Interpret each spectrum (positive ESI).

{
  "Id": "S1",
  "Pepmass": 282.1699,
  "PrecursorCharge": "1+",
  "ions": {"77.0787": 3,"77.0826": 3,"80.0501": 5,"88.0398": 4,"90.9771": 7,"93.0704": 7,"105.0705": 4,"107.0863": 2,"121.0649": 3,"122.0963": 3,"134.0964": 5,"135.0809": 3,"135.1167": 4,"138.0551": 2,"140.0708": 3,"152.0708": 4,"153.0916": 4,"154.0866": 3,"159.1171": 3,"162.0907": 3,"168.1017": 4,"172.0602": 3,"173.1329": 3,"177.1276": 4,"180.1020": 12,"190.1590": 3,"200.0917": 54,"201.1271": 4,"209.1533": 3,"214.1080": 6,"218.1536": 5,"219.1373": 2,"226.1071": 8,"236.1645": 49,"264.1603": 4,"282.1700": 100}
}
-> Level 2: Dainic Acid A | C15H23NO4 | [M+H]+ | C1NC(C(=O)O)C(CC(=O)O)C1C(C)=CCC=C(C)C. RT = 309 s.
Peak formulas, by exact mass: 282.1700 C15H24NO4+ precursor | 264.1603 C15H22NO3+ loss of H2O | 236.1645 C14H22NO2+ loss of CH2O2 | 226.1071 C11H16NO4+ loss of C4H8 | 218.1536 C14H20NO+ loss of CH2O2 + H2O | 214.1080 C10H16NO4+ loss of C5H8 | 209.1533 C13H21O2+ loss of C2H3NO2 | 200.0917 C9H14NO4+ loss of C6H10 | 190.1590 C13H20N+ loss of C2H4O4 | 180.1020 C10H14NO2+ | 177.1276 C12H17O+ | 173.1329 C13H17+ | 172.0602 C7H10NO4+ | 168.1017 C9H14NO2+ | 159.1171 C12H15+ | 154.0866 C8H12NO2+ | 153.0916 C9H13O2+ | 152.0708 C8H10NO2+ | 140.0708 C7H10NO2+ | 138.0551 C7H8NO2+ | 135.1167 C10H15+ | 135.0809 C9H11O+ | 134.0964 C9H12N+ | 122.0963 C8H12N+ | 121.0649 C8H9O+ | 107.0863 C8H11+ | 105.0705 C8H9+ | 93.0704 C7H9+ | 88.0398 C3H6NO2+ | 80.0501 C5H6N+

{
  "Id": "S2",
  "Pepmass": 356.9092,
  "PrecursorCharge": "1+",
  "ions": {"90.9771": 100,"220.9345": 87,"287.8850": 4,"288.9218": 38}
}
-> No confident match or formula. RT = 276 s

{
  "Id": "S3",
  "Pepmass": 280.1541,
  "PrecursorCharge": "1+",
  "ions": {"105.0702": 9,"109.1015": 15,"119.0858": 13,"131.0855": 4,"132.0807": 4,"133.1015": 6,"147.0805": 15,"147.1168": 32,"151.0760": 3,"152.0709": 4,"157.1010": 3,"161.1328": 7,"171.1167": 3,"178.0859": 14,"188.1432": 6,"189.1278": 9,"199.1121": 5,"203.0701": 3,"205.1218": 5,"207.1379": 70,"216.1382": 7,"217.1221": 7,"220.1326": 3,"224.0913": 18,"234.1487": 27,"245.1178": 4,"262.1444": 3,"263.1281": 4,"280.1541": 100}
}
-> Ion formula C15H22NO4+; adduct and structure open. Confidence 1.00. RT = 291 s.
Peak formulas, by exact mass: 280.1541 C15H22NO4+ precursor | 263.1281 C15H19O4+ loss of NH3 | 262.1444 C15H20NO3+ loss of H2O | 245.1178 C15H17O3+ loss of H2O + NH3 | 234.1487 C14H20NO2+ loss of CH2O2 | 224.0913 C11H14NO4+ loss of C4H8 | 217.1221 C14H17O2+ loss of CH5NO2 | 216.1382 C14H18NO+ loss of CH2O2 + H2O | 207.1379 C13H19O2+ loss of C2H3NO2 | 203.0701 C12H11O3+ loss of C3H11NO | 199.1121 C14H15O+ loss of CH7NO3 | 189.1278 C13H17O+ loss of C2H5NO3 | 188.1432 C13H18N+ loss of C2H4O4 | 178.0859 C10H12NO2+ | 171.1167 C13H15+ | 161.1328 C12H17+ | 157.1010 C12H13+ | 152.0709 C8H10NO2+ | 151.0760 C9H11O2+ | 147.1168 C11H15+ | 147.0805 C10H11O+ | 133.1015 C10H13+ | 132.0807 C9H10N+ | 131.0855 C10H11+ | 119.0858 C9H11+ | 109.1015 C8H13+ | 105.0702 C8H9+

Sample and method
Mass spectrometer: Q Exactive
Preparation in this study: Cells extracted with 20% MeOH; supernatants enriched and desalted by PPL solid phase extraction. Q Exactive, top5 DDA MS/MS, positive mode.
Method: Q Exactive, positive mode, top5 DDA
Run type: standard
Data set: Pseudonitzschia Cell Extracts 191228
